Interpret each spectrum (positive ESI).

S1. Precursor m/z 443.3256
70.0656|14 "C4H8N+"
72.0812|75 "C4H10N+"
84.0811|7 "C5H10N+"
86.0967|100 "C5H12N+"
120.0810|27 "C8H10N+"
132.1022|7 "C6H14NO2+"
136.0760|16 "C8H10NO+"
141.0660|10 "C6H9N2O2+"
171.1493|17 "C9H19N2O+"
180.1025|11 "C10H14NO2+"
185.1652|36 "C10H21N2O+"
199.1447|21 "C10H19N2O2+"
213.1598|32 "C11H21N2O2+"
231.1708|21 "C11H23N2O3+"
245.1860|17 "C12H25N2O3+"
249.1239|6
249.1595|8
312.2276|7 "C16H30N3O3+"
Annotation?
Ion C22H43N4O5+, likely [M+H]+ of C22H42N4O5; structure open. Class: Polypeptides. It comes off at 2.7 min.

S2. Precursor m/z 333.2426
81.0701|12 "C6H9+"
93.0700|11 "C7H9+"
95.0856|13 "C7H11+"
107.0856|15 "C8H11+"
119.0856|10 "C9H11+"
121.1013|13 "C9H13+"
133.1013|11 "C10H13+"
135.1169|14 "C10H15+"
145.1013|11 "C11H13+"
147.1169|15 "C11H15+"
149.1327|16 "C11H17+"
159.1170|11 "C12H15+"
161.1327|15 "C12H17+"
269.1900|19 "C19H25O+ (C2H8O2 lost)"
287.2001|14 "C19H27O2+ (C2H6O lost)"
297.2201|10
315.1946|12
333.2418|100 "C21H33O3+ precursor"
Identity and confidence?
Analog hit: FA 20:5 ethyl ester | [M+H]+ | delta +1.9793 | +O -CH2. Ion C21H33O3+, neutral C21H32O3. The link is tentative. It comes off at 3.6 min.

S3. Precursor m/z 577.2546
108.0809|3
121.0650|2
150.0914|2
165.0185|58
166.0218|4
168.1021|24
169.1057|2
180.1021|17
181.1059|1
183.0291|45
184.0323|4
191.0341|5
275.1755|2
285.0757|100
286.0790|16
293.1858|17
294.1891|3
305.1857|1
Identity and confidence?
Unassigned. It comes off at 4.2 min.

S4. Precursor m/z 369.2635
59.0610|30
81.0702|38 "C6H9+"
93.0700|30 "C7H9+"
95.0856|32 "C7H11+"
107.0856|25 "C8H11+"
131.0858|28 "C10H11+"
133.1014|32 "C10H13+"
145.1014|30 "C11H13+"
147.1171|32 "C11H15+"
149.0964|43 "C10H13O+"
159.1173|27 "C12H15+"
180.1022|75
279.2106|49 "C21H27+ (H10O5 lost)"
285.2209|29 "C20H29O+ (CH8O4 lost)"
297.2210|100 "C21H29O+ (H8O4 lost)"
298.2245|25
315.2313|61 "C21H31O2+ (3 H2O lost)"
333.2425|54 "C21H33O3+ (2 H2O lost)"
What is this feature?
Ion C21H37O5+, likely [M+H]+ of C21H36O5; structure open. It comes off at 3.1 min.
Chance of each structure for C21H36O5 [M+H]+: Beta-Cortol, CC12CCC(O)CC1CCC1C2C(O)CC2(C)C1CCC2(O)C(O)CO (0.08) | CC(O)C1CC(O)C2(O)C3CCC4CC(O)CCC4(CO)C3CCC12C (0.04) | other (0.88)

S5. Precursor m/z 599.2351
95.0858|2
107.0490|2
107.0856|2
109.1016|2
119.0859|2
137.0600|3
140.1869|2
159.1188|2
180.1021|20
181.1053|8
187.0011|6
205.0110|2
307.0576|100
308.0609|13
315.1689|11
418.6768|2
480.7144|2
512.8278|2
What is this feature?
No confident match or formula. It comes off at 4.3 min.

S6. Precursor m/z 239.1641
67.0547|46 "C5H7+"
69.0703|51 "C5H9+"
81.0702|38 "C6H9+"
93.0701|40 "C7H9+"
95.0858|49 "C7H11+"
97.0649|34 "C6H9O+"
105.0702|36 "C8H9+"
109.1015|36 "C8H13+"
113.0597|34 "C6H9O2+"
119.0858|82 "C9H11+"
133.1015|40 "C10H13+"
137.0963|33 "C9H13O+"
161.1330|48 "C12H17+ (C2H6O3 lost)"
175.1483|66 "C13H19+ (CH2O2 + H2O lost)"
193.1592|72 "C13H21O+ (CH2O2 lost)"
203.1431|34 "C14H19O+ (2 H2O lost)"
221.1542|100 "C14H21O2+ (H2O lost)"
239.1631|60 "C14H23O3+ precursor"
Annotation?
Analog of 1-methyl-4-(6-methylhept-5-en-2-yl)-2,3-dioxabicyclo[2.2.2]oct-5-ene (CC(C)=CCCC(C)C12C=CC(C)(CC1)OO2); mass difference +1.9793, +O -CH2. That gives C14H22O3 ([M+H]+). Treat the relationship as a lead only. It comes off at 3.2 min.

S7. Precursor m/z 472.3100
70.0655|22 "C4H8N+"
72.0811|6 "C4H10N+"
84.0809|3
86.0967|100 "C5H12N+"
87.0554|3
87.1000|3
120.0808|5 "C8H10N+"
141.1024|8 "C7H13N2O+"
155.1181|11 "C8H15N2O+"
183.1130|12 "C9H15N2O2+"
199.1808|4
200.1396|75 "C9H18N3O2+"
201.1429|6
228.1346|36 "C10H18N3O3+"
229.1372|3
229.1565|8
245.1864|16 "C12H25N2O3+"
341.2184|9 "C16H29N4O4+"
Identity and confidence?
Ion C22H42N5O6+, likely [M+H]+ of C22H41N5O6; structure open. It comes off at 2.7 min.

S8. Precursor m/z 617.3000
120.0810|31 "C8H10N+"
146.0602|52 "C9H8NO+"
164.0710|60 "C9H10NO2+"
166.0867|35 "C9H12NO2+"
180.1022|46 "C10H14NO2+"
202.0841|18
251.1185|19 "C16H15N2O+"
265.1336|82 "C17H17N2O+"
266.1374|15
271.1450|23 "C16H19N2O2+"
285.1597|43 "C17H21N2O2+"
289.1545|23 "C16H21N2O3+"
299.1395|14 "C17H19N2O3+"
311.1383|100 "C18H19N2O3+"
312.1411|20
347.1604|20 "C18H23N2O5+"
430.2130|94 "C26H28N3O3+"
431.2162|22
Which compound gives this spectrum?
Ion C34H41N4O7+, likely [M+H]+ of C34H40N4O7; structure open. It comes off at 4.1 min.
Chance of each structure for C34H40N4O7 [M+H]+: C=CC1=C(C)C(Cc2[nH]c(C3c4[nH]c(Cc5[nH]c(C=O)c(C)c5CC)c(C)c4C(O)C3C(=O)O)c(CCC(=O)O)c2C)NC1=O (in silico) (0.11) | other (0.89)

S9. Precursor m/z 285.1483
81.0702|6 "C6H9+"
93.0699|5 "C7H9+"
95.0856|5 "C7H11+"
105.0701|4 "C8H9+"
107.0493|100 "C7H7O+"
107.0855|4 "C8H11+"
108.0525|7
119.0857|5 "C9H11+"
121.0650|14 "C8H9O+"
133.0650|33 "C9H9O+"
134.0685|4
135.0806|4 "C9H11O+"
147.0806|26 "C10H11O+"
159.0809|21 "C11H11O+"
160.0842|4
173.0961|6 "C12H13O+"
239.1794|6
267.1379|10 "C18H19O2+ (H2O lost)"
Identity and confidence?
Composition C18H21O3+; not identified further. It comes off at 3.2 min.

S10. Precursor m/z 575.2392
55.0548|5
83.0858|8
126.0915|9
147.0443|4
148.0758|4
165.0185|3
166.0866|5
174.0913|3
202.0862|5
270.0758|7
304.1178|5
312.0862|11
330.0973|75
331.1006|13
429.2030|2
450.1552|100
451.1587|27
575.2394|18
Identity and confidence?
Not annotated. It comes off at 4.3 min.

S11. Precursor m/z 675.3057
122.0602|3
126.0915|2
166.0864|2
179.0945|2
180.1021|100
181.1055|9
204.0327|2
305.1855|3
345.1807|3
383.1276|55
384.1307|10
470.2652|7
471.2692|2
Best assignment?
Unassigned. It comes off at 3.4 min.

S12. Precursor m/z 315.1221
105.0700|4 "C8H9+"
107.0493|12 "C7H7O+"
121.0648|3
123.0442|15 "C7H7O2+"
133.0649|100 "C9H9O+"
134.0682|9
145.0649|8 "C10H9O+"
147.0804|3
149.0599|9 "C9H9O2+"
165.0549|10 "C9H9O3+"
251.1832|2
261.0912|2
261.1488|2
269.1899|5
279.1012|11 "C18H15O3+ (2 H2O lost)"
297.1117|17 "C18H17O4+ (H2O lost)"
298.1151|4
315.1216|4 "C18H19O5+ precursor"
What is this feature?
Composition C18H19O5+; not identified further. Class: Furanoid lignans. It comes off at 3.1 min.

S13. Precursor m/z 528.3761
70.0656|25 "C4H8N+"
72.0811|38 "C4H10N+"
86.0967|100 "C5H12N+"
120.0807|9 "C8H10N+"
132.1021|10 "C6H14NO2+"
143.1178|12 "C7H15N2O+"
157.1339|8 "C8H17N2O+"
171.1131|29 "C8H15N2O2+"
185.1290|15 "C9H17N2O2+"
185.1651|11 "C10H21N2O+"
199.1808|40 "C11H23N2O+"
203.1398|9 "C9H19N2O3+"
213.1605|9 "C11H21N2O2+"
227.1759|65 "C12H23N2O2+"
284.1963|10 "C14H26N3O3+"
302.2084|8 "C14H28N3O4+"
326.2448|14 "C17H32N3O3+"
397.2816|8 "C20H37N4O4+"
What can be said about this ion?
Ion C26H50N5O6+, likely [M+H]+ of C26H49N5O6; structure open. It comes off at 3.0 min.

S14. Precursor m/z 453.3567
81.0702|35
85.0650|83
95.0856|35 "C7H11+"
107.0858|43 "C8H11+"
109.1014|54 "C8H13+"
119.0857|29 "C9H11+"
121.1013|36 "C9H13+"
125.0963|98
145.1013|29 "C11H13+"
147.1171|32 "C11H15+"
159.1176|30 "C12H15+"
253.1952|42
281.2261|30
283.2423|53
381.3167|100 "C27H41O+ (H8O4 lost)"
382.3220|35
399.3296|42
411.2524|37
What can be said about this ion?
Level 3: C27H48O5 | [M+H]+ | 5beta-Bufol or isomer | CC(CCCC(C)(O)CO)C1CCC2C3C(O)CC4CC(O)CCC4(C)C3CC(O)C12C The isomer CC(CO)C(O)CCC(C)C1CCC2C3C(O)CC4CC(O)CCC4(C)C3CC(O)C12C fits about as well. Compound class: Lipids and lipid-like molecules > Steroids and steroid derivatives. It comes off at 4.2 min.

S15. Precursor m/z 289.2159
81.0701|52 "C6H9+"
93.0701|43 "C7H9+"
95.0857|59 "C7H11+"
105.0700|32 "C8H9+"
107.0856|40 "C8H11+"
109.1013|44 "C8H13+"
119.0856|42 "C9H11+"
121.1013|39 "C9H13+"
131.0858|32 "C10H11+"
133.1012|38 "C10H13+"
145.1016|35 "C11H13+"
147.1170|100 "C11H15+"
149.1326|36 "C11H17+"
187.1488|25 "C14H19+"
213.1641|31 "C16H21+ (C3H8O2 lost)"
253.1951|47 "C19H25+ (2 H2O lost)"
271.2058|81 "C19H27O+ (H2O lost)"
289.2160|93 "C19H29O2+ precursor"
Identity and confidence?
C19H28O2, [M+H]+: Dehydroepiandrosterone or an isomer (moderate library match). CC12CCC3C(CC=C4CC(O)CCC43C)C1CCC2=O Alternative with the same formula: androstanedione (CC12CCC3C(CCC4CC(=O)CCC43C)C1CCC2=O). Belongs to Steroids and steroid derivatives. It comes off at 3.0 min.

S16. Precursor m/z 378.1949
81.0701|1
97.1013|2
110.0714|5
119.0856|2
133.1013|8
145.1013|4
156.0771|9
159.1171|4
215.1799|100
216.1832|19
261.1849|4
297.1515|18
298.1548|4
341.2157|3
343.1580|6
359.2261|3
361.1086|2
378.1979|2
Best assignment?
Unassigned. It comes off at 3.1 min.

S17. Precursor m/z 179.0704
55.0184|26 "C3H3O+"
56.9654|16
58.0657|5
91.0544|13 "C7H7+ benzyl/tropylium"
97.9915|11
105.0700|16 "C8H9+ (C2H2O3 lost)"
116.0020|7
119.0493|39 "C8H7O+ (C2H4O2 lost)"
133.0649|22 "C9H9O+ (CH2O2 lost)"
133.1015|5
138.0914|3
146.0365|4
147.0442|100 "C9H7O2+ coumaroyl acylium"
148.0476|10
161.0600|60 "C10H9O2+ (H2O lost)"
161.0958|4
162.0633|7
179.0706|69 "C10H11O3+ precursor"
Annotation?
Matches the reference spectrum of Coniferyl aldehyde. Formula C10H10O3, ion [M+H]+, structure COc1cc(C=CC=O)ccc1O. It comes off at 2.7 min.

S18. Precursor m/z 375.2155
81.0702|8 "C6H9+"
95.0857|7 "C7H11+"
107.0857|7 "C8H11+"
133.1014|6 "C10H13+"
137.0599|6 "C8H9O2+"
175.1120|6 "C12H15O+"
269.1899|19 "C19H25O+"
270.1936|6
297.1853|8 "C20H25O2+ (H7NaO3 lost)"
315.1956|19 "C20H27O3+ (H5NaO2 lost)"
316.1990|6
333.2067|32 "C20H29O4+ (H3NaO lost)"
333.2441|7
334.2106|10
340.2123|13
357.2056|11 "C20H30NaO4+ (H2O lost)"
358.2230|19
375.2154|100 "C20H32NaO5+ precursor"
What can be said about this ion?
Ion C20H32NaO5+, likely [M+Na]+ of C20H32O5; structure open. It comes off at 3.4 min.

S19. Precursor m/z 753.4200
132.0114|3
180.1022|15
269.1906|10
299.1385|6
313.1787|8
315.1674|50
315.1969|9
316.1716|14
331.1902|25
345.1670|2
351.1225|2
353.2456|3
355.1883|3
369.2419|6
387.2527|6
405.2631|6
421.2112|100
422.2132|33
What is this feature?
Unknown. It comes off at 4.0 min.

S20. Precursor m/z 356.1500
70.0656|8 "C4H8N+"
72.0812|100 "C4H10N+"
81.0702|4 "C6H9+"
84.0811|5 "C5H10N+"
86.0965|10 "C5H12N+"
126.0915|4 "C7H12NO+"
137.0598|19 "C8H9O2+"
161.0960|5 "C11H13O+"
165.0186|42 "C8H5O4+"
166.0219|4
183.0290|39 "C8H7O5+"
203.0702|10 "C12H11O3+"
249.1853|5
277.0865|4 "C18H13O3+ (C2H9NO2 lost)"
285.0757|94 "C16H13O5+ (C4H9N lost)"
286.0790|21
337.1630|7
356.1487|5 "C20H22NO5+ precursor"
Annotation?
Ion C20H22NO5+, likely [M+H]+ of C20H21NO5; structure open. It comes off at 2.8 min.

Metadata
Source: Rattus norvegicus
Mass spectrometer: Q Exactive
Material: feces
Study: ONR RatStudy
